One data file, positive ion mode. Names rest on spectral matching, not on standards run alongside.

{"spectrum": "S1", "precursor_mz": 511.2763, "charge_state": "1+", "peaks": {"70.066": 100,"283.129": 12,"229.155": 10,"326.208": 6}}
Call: Ion C24H39N4O8+, likely [M+H]+ of C24H38N4O8; structure open. Elutes at 13.0 min.
Fragment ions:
  m/z 70.066 C4H8N+
  m/z 229.155 C11H21N2O3+
  m/z 283.129 C13H19N2O5+
  m/z 326.208 C16H28N3O4+

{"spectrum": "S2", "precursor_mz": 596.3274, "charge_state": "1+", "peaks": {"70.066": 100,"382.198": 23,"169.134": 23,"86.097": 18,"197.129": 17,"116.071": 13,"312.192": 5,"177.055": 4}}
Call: Ion C28H46N5O9+, likely [M+H]+ of C28H45N5O9; structure open. Likely class: Polypeptides. Elutes at 12.2 min.
Fragment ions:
  m/z 70.066 C4H8N+
  m/z 86.097 C5H12N+
  m/z 116.071 C5H10NO2+
  m/z 169.134 C9H17N2O+
  m/z 177.055 C10H9O3+
  m/z 197.129 C10H17N2O2+
  m/z 312.192 C15H26N3O4+
  m/z 382.198 C18H28N3O6+

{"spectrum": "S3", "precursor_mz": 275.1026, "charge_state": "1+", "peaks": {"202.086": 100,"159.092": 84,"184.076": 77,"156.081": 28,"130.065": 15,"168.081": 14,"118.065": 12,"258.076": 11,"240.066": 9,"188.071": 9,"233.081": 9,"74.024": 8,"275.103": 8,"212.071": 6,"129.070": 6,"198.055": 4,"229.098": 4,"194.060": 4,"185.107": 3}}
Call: C14H15N2O4+ fits the precursor and fragments; [M+H]+ of C14H14N2O4. Structure not assigned. Elutes at 13.1 min.
Fragment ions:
  m/z 74.024 C2H4NO2+
  m/z 118.065 C8H8N+
  m/z 129.070 C10H9+
  m/z 130.065 C9H8N+
  m/z 156.081 C11H10N+
  m/z 159.092 C10H11N2+
  m/z 168.081 C12H10N+
  m/z 184.076 C12H10NO+ loss of C2H5NO3
  m/z 188.071 C11H10NO2+ loss of C3H5NO2
  m/z 198.055 C12H8NO2+ loss of C2H7NO2
  m/z 202.086 C12H12NO2+ loss of C2H3NO2
  m/z 212.071 C13H10NO2+ loss of CH5NO2
  m/z 229.098 C13H13N2O2+ loss of CH2O2
  m/z 233.081 C13H13O4+ loss of CH2N2
  m/z 240.066 C14H10NO3+ loss of H2O + NH3
  m/z 258.076 C14H12NO4+ loss of NH3
  m/z 275.103 C14H15N2O4+ (precursor)

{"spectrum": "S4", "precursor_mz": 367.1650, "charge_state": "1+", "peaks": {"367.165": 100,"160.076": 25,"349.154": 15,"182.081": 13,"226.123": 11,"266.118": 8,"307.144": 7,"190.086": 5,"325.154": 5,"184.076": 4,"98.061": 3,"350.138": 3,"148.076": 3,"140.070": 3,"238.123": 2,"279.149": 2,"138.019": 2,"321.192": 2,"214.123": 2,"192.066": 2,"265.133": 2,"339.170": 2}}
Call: Ion formula C21H23N2O4+; adduct and structure open. Possibly formed in the source. Elutes at 12.2 min.
Fragment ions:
  m/z 98.061 C5H8NO+
  m/z 138.019 C6H4NO3+
  m/z 140.070 C7H10NO2+
  m/z 148.076 C9H10NO+
  m/z 160.076 C10H10NO+
  m/z 182.081 C9H12NO3+
  m/z 184.076 C12H10NO+
  m/z 190.086 C11H12NO2+
  m/z 192.066 C10H10NO3+
  m/z 214.123 C14H16NO+
  m/z 226.123 C15H16NO+
  m/z 238.123 C16H16NO+
  m/z 265.133 C17H17N2O+
  m/z 266.118 C17H16NO2+
  m/z 279.149 C18H19N2O+ loss of C3H4O3
  m/z 349.154 C21H21N2O3+ loss of H2O
  m/z 367.165 C21H23N2O4+ (precursor)

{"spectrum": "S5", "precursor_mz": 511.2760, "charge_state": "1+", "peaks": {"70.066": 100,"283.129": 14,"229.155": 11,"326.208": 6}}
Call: Ion C24H39N4O8+, likely [M+H]+ of C24H38N4O8; structure open. Elutes at 12.2 min.
Fragment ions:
  m/z 70.066 C4H8N+
  m/z 229.155 C11H21N2O3+
  m/z 283.129 C13H19N2O5+
  m/z 326.208 C16H28N3O4+

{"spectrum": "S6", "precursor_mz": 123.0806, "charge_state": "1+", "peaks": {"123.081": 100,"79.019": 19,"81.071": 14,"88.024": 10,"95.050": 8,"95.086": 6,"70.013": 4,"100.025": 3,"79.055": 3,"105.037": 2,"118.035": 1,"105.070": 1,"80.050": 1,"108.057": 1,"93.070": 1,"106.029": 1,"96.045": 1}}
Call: Ion C8H11O+, likely [M+H]+ of C8H10O; structure open. Elutes at 12.8 min.
Fragment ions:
  m/z 79.019 C5H3O+ loss of C3H8
  m/z 79.055 C6H7+ loss of C2H4O
  m/z 81.071 C6H9+ loss of C2H2O
  m/z 93.070 C7H9+ loss of CH2O
  m/z 95.050 C6H7O+ loss of C2H4
  m/z 95.086 C7H11+ loss of CO
  m/z 105.070 C8H9+ loss of H2O
  m/z 123.081 C8H11O+ (precursor)
Structure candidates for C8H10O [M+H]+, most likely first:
  4-Ethylphenol, CCc1ccc(O)cc1, p=0.07
  1-Phenylethanol, CC(O)c1ccccc1, p=0.05
  2-Methylbenzyl alcohol, Cc1ccccc1CO, p=0.04
  2,6-Xylenol, Cc1cccc(C)c1O, p=0.03
  none of these, p=0.81

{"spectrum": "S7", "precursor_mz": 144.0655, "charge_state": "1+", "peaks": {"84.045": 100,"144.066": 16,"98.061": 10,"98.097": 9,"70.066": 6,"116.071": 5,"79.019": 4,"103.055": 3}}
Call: Ion formula C6H10NO3+; adduct and structure open. Elutes at 12.1 min.
Fragment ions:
  m/z 70.066 C4H8N+ loss of C2H2O3
  m/z 79.019 C5H3O+ loss of CH7NO2
  m/z 84.045 C4H6NO+ loss of C2H4O2
  m/z 98.061 C5H8NO+ loss of CH2O2
  m/z 116.071 C5H10NO2+ loss of CO
  m/z 144.066 C6H10NO3+ (precursor)
Structure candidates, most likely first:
  Methyl L-pyroglutamate, COC(=O)C1CCC(O)=N1 as [M+H]+, p=0.10
  Glutamic acid gamma methyl ester, COC(=O)CCC(N)C(=O)O as [M+H-H2O]+, p=0.06
  none of these, p=0.84

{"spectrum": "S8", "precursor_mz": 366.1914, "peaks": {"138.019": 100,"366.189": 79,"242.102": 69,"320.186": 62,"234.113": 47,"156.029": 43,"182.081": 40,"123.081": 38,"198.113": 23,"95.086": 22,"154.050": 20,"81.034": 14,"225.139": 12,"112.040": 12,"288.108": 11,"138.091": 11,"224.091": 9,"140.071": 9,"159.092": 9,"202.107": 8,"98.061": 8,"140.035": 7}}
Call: No annotation. Elutes at 12.3 min.

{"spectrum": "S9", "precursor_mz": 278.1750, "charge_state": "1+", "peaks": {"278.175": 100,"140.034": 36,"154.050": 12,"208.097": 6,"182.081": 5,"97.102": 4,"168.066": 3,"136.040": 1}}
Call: Neutral formula C16H23NO3 ([M+H]+); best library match 2-hydroxy-6,6a,8,10-tetramethyl-6,7,8,9,10,10a-hexahydroisochromeno[4,3-c]pyridin-1-one, SMILES CC1CC(C)C2c3c(ccn(O)c3=O)OC(C)C2(C)C1. Elutes at 13.0 min.
Fragment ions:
  m/z 136.040 C7H6NO2+
  m/z 140.034 C6H6NO3+
  m/z 154.050 C7H8NO3+
  m/z 168.066 C8H10NO3+
  m/z 182.081 C9H12NO3+ loss of C7H12
  m/z 208.097 C11H14NO3+ loss of C5H10
  m/z 278.175 C16H24NO3+ (precursor)

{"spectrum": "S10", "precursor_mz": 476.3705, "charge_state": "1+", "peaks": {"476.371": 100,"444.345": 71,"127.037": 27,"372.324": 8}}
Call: No confident match or formula. Elutes at 12.5 min.

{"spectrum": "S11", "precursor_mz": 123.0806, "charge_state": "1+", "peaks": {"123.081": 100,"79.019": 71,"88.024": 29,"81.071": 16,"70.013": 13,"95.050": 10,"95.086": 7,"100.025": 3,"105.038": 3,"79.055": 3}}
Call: Ion C8H11O+, likely [M+H]+ of C8H10O; structure open. Elutes at 12.3 min.
Fragment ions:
  m/z 79.019 C5H3O+ loss of C3H8
  m/z 81.071 C6H9+ loss of C2H2O
  m/z 95.050 C6H7O+ loss of C2H4
  m/z 95.086 C7H11+ loss of CO
  m/z 123.081 C8H11O+ (precursor)
Structure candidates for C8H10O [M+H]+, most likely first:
  4-Ethylphenol, CCc1ccc(O)cc1, p=0.07
  1-Phenylethanol, CC(O)c1ccccc1, p=0.05
  2-Methylbenzyl alcohol, Cc1ccccc1CO, p=0.04
  2,6-Xylenol, Cc1cccc(C)c1O, p=0.03
  none of these, p=0.81

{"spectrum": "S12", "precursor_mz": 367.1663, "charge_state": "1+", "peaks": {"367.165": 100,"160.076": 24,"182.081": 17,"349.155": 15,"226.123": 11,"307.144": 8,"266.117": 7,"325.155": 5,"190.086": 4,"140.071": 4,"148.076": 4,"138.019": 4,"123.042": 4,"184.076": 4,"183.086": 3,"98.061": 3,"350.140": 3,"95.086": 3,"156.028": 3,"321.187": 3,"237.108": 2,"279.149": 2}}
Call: Ion C21H23N2O4+, likely [M+H]+ of C21H22N2O4; structure open. Elutes at 12.8 min.
Fragment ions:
  m/z 95.086 C7H11+
  m/z 98.061 C5H8NO+
  m/z 138.019 C6H4NO3+
  m/z 140.071 C7H10NO2+
  m/z 148.076 C9H10NO+
  m/z 160.076 C10H10NO+
  m/z 182.081 C9H12NO3+
  m/z 184.076 C12H10NO+
  m/z 190.086 C11H12NO2+
  m/z 226.123 C15H16NO+
  m/z 266.117 C17H16NO2+
  m/z 279.149 C18H19N2O+ loss of C3H4O3
  m/z 325.155 C19H21N2O3+ loss of C2H2O
  m/z 349.155 C21H21N2O3+ loss of H2O
  m/z 350.140 C21H20NO4+ loss of NH3
  m/z 367.165 C21H23N2O4+ (precursor)
Structure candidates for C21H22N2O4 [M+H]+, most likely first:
  Speradine a, CC(=O)C1=C(O)C2C3C4C(=O)N(C)c5cccc(c54)CC3C(C)(C)N2C1=O, p=0.23
  none of these, p=0.77

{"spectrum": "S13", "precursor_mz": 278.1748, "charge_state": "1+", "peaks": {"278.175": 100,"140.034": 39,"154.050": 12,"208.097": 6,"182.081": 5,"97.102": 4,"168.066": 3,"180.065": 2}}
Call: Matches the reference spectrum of 2-hydroxy-6,6a,8,10-tetramethyl-6,7,8,9,10,10a-hexahydroisochromeno[4,3-c]pyridin-1-one. Formula C16H23NO3, ion [M+H]+, structure CC1CC(C)C2c3c(ccn(O)c3=O)OC(C)C2(C)C1. Elutes at 12.2 min.
Fragment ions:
  m/z 140.034 C6H6NO3+
  m/z 154.050 C7H8NO3+
  m/z 168.066 C8H10NO3+
  m/z 180.065 C9H10NO3+ loss of C7H14
  m/z 182.081 C9H12NO3+ loss of C7H12
  m/z 208.097 C11H14NO3+ loss of C5H10
  m/z 278.175 C16H24NO3+ (precursor)

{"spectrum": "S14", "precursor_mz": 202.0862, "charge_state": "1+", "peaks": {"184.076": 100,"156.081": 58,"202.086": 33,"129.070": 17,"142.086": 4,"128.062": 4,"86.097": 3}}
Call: Ion C12H12NO2+; neutral C12H11NO2, RDBE 8; structure open. Elutes at 12.7 min.
Fragment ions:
  m/z 129.070 C10H9+ loss of C2H3NO2
  m/z 156.081 C11H10N+ loss of CH2O2
  m/z 184.076 C12H10NO+ loss of H2O
  m/z 202.086 C12H12NO2+ (precursor)

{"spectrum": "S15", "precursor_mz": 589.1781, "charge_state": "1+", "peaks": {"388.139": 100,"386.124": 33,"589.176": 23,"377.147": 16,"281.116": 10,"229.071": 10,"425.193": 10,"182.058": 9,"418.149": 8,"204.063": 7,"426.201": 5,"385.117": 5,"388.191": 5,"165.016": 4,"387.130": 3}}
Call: No confident match or formula. Elutes at 12.5 min.

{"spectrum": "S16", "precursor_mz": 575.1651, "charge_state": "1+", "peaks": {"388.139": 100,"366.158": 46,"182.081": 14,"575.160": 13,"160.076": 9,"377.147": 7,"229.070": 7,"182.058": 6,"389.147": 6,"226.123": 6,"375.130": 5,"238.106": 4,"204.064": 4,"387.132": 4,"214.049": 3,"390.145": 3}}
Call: Unknown. Elutes at 12.1 min.

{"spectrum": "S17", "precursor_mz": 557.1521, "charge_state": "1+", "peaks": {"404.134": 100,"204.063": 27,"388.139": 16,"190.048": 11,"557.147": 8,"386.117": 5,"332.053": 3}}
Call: Not annotated. Elutes at 12.3 min.

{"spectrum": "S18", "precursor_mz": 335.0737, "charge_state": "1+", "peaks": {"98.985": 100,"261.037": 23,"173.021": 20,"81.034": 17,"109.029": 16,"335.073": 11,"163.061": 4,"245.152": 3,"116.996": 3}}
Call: Ion C9H20O11P+, likely [M+H]+ of C9H19O11P; structure open. Elutes at 12.3 min.
Fragment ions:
  m/z 81.034 C5H5O+
  m/z 98.985 H4O4P+
  m/z 109.029 C6H5O2+
  m/z 163.061 C6H11O5+
  m/z 173.021 C3H10O6P+
  m/z 261.037 C6H14O9P+ loss of C3H6O2
  m/z 335.073 C9H20O11P+ (precursor)
Structure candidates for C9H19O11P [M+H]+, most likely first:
  Glycerylphosphoinositol, O=P(O)(OCC(O)CO)OC1C(O)C(O)C(O)C(O)C1O, p=0.38
  O=P(O)(OCC(O)CO)OC1OC(CO)C(O)C(O)C1O, p=0.04
  O=P(O)(OC(CO)CO)OC1C(O)C(O)C(O)C(O)C1O (in silico), p=0.03
  none of these, p=0.55

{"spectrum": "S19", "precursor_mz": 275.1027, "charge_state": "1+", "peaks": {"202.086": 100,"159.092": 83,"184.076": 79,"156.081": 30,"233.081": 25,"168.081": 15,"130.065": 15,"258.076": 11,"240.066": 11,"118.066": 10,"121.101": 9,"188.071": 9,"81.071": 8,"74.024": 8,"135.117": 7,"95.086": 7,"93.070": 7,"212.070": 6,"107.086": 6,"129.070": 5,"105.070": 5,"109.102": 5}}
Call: Formula C14H14N2O4 ([M+H]+), rings plus double bonds: 9. No structure assigned. Elutes at 12.3 min.
Fragment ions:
  m/z 74.024 C2H4NO2+
  m/z 81.071 C6H9+
  m/z 93.070 C7H9+
  m/z 95.086 C7H11+
  m/z 105.070 C8H9+
  m/z 107.086 C8H11+
  m/z 118.066 C8H8N+
  m/z 129.070 C10H9+
  m/z 130.065 C9H8N+
  m/z 156.081 C11H10N+
  m/z 159.092 C10H11N2+
  m/z 168.081 C12H10N+
  m/z 184.076 C12H10NO+ loss of C2H5NO3
  m/z 188.071 C11H10NO2+ loss of C3H5NO2
  m/z 202.086 C12H12NO2+ loss of C2H3NO2
  m/z 212.070 C13H10NO2+ loss of CH5NO2
  m/z 233.081 C13H13O4+ loss of CH2N2
  m/z 240.066 C14H10NO3+ loss of H2O + NH3
  m/z 258.076 C14H12NO4+ loss of NH3

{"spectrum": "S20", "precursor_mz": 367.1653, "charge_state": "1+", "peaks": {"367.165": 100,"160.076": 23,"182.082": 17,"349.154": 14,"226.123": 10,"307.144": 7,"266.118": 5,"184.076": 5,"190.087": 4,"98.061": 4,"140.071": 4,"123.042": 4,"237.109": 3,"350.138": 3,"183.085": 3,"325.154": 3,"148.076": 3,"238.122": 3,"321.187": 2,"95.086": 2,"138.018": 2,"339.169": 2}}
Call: Ion formula C21H23N2O4+; adduct and structure open. Possibly formed in the source. Elutes at 13.0 min.
Fragment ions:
  m/z 95.086 C7H11+
  m/z 98.061 C5H8NO+
  m/z 138.018 C6H4NO3+
  m/z 140.071 C7H10NO2+
  m/z 148.076 C9H10NO+
  m/z 160.076 C10H10NO+
  m/z 182.082 C9H12NO3+
  m/z 184.076 C12H10NO+
  m/z 190.087 C11H12NO2+
  m/z 226.123 C15H16NO+
  m/z 238.122 C16H16NO+
  m/z 266.118 C17H16NO2+
  m/z 307.144 C19H19N2O2+ loss of C2H4O2
  m/z 367.165 C21H23N2O4+ (precursor)

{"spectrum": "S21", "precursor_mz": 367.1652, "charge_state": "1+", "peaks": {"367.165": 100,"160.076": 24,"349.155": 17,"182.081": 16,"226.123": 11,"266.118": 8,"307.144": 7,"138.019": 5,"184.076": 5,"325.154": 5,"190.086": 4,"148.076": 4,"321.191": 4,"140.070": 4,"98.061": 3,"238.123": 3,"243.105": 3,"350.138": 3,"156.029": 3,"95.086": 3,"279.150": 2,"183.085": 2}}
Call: Ion C21H23N2O4+, likely [M+H]+ of C21H22N2O4; structure open. Elutes at 12.6 min.
Fragment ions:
  m/z 95.086 C7H11+
  m/z 98.061 C5H8NO+
  m/z 138.019 C6H4NO3+
  m/z 140.070 C7H10NO2+
  m/z 148.076 C9H10NO+
  m/z 156.029 C6H6NO4+
  m/z 160.076 C10H10NO+
  m/z 182.081 C9H12NO3+
  m/z 184.076 C12H10NO+
  m/z 190.086 C11H12NO2+
  m/z 226.123 C15H16NO+
  m/z 238.123 C16H16NO+
  m/z 243.105 C18H13N+•
  m/z 266.118 C17H16NO2+
  m/z 279.150 C18H19N2O+ loss of C3H4O3
  m/z 307.144 C19H19N2O2+ loss of C2H4O2
  m/z 325.154 C19H21N2O3+ loss of C2H2O
  m/z 349.155 C21H21N2O3+ loss of H2O
  m/z 367.165 C21H23N2O4+ (precursor)
Structure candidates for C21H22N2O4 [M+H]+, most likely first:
  Speradine a, CC(=O)C1=C(O)C2C3C4C(=O)N(C)c5cccc(c54)CC3C(C)(C)N2C1=O, p=0.23
  none of these, p=0.77

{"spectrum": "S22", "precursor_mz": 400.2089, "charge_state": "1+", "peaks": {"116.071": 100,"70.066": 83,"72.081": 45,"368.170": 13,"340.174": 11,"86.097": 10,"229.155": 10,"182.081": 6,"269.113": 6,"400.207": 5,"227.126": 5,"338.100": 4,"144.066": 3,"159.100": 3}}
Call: Ion C18H30N3O7+, likely [M+H]+ of C18H29N3O7; structure open. Likely class: Carboxylic acids and derivatives. Elutes at 11.9 min.
Fragment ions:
  m/z 70.066 C4H8N+
  m/z 72.081 C4H10N+
  m/z 86.097 C5H12N+
  m/z 116.071 C5H10NO2+
  m/z 182.081 C9H12NO3+
  m/z 229.155 C11H21N2O3+
  m/z 269.113 C12H17N2O5+
  m/z 400.207 C18H30N3O7+ (precursor)

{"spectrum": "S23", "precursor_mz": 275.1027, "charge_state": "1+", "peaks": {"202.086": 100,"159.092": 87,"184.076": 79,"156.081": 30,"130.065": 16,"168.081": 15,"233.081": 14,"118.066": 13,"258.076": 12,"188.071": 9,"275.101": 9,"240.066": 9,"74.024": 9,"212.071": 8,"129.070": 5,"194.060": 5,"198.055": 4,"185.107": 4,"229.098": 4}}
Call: C14H15N2O4+ fits the precursor and fragments; [M+H]+ of C14H14N2O4. Structure not assigned. Elutes at 12.7 min.
Fragment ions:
  m/z 74.024 C2H4NO2+
  m/z 118.066 C8H8N+
  m/z 129.070 C10H9+
  m/z 130.065 C9H8N+
  m/z 156.081 C11H10N+
  m/z 159.092 C10H11N2+
  m/z 168.081 C12H10N+
  m/z 184.076 C12H10NO+ loss of C2H5NO3
  m/z 185.107 C12H13N2+ loss of C2H2O4
  m/z 188.071 C11H10NO2+ loss of C3H5NO2
  m/z 194.060 C13H8NO+ loss of CH7NO3
  m/z 198.055 C12H8NO2+ loss of C2H7NO2
  m/z 202.086 C12H12NO2+ loss of C2H3NO2
  m/z 212.071 C13H10NO2+ loss of CH5NO2
  m/z 233.081 C13H13O4+ loss of CH2N2
  m/z 240.066 C14H10NO3+ loss of H2O + NH3
  m/z 258.076 C14H12NO4+ loss of NH3
  m/z 275.101 C14H15N2O4+ (precursor)

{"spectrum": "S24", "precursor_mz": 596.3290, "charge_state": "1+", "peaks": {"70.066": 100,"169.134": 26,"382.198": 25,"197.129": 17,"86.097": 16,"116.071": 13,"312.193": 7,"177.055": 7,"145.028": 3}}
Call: Ion C28H46N5O9+, likely [M+H]+ of C28H45N5O9; structure open. Elutes at 12.1 min.
Fragment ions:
  m/z 70.066 C4H8N+
  m/z 86.097 C5H12N+
  m/z 116.071 C5H10NO2+
  m/z 169.134 C9H17N2O+
  m/z 177.055 C10H9O3+
  m/z 197.129 C10H17N2O2+
  m/z 312.193 C15H26N3O4+
  m/z 382.198 C18H28N3O6+

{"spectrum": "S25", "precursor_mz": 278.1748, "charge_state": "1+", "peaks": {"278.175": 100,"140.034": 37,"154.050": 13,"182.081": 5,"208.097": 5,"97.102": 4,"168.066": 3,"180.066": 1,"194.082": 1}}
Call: 2-hydroxy-6,6a,8,10-tetramethyl-6,7,8,9,10,10a-hexahydroisochromeno[4,3-c]pyridin-1-one, C16H23NO3, [M+H]+, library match (level 2). SMILES CC1CC(C)C2c3c(ccn(O)c3=O)OC(C)C2(C)C1. Belongs to Benzopyrans. Elutes at 12.6 min.
Fragment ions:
  m/z 140.034 C6H6NO3+
  m/z 154.050 C7H8NO3+
  m/z 168.066 C8H10NO3+
  m/z 180.066 C9H10NO3+ loss of C7H14
  m/z 182.081 C9H12NO3+ loss of C7H12
  m/z 194.082 C10H12NO3+ loss of C6H12
  m/z 208.097 C11H14NO3+ loss of C5H10
  m/z 278.175 C16H24NO3+ (precursor)

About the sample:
Instrument: Q Exactive
Run type: blank
Title: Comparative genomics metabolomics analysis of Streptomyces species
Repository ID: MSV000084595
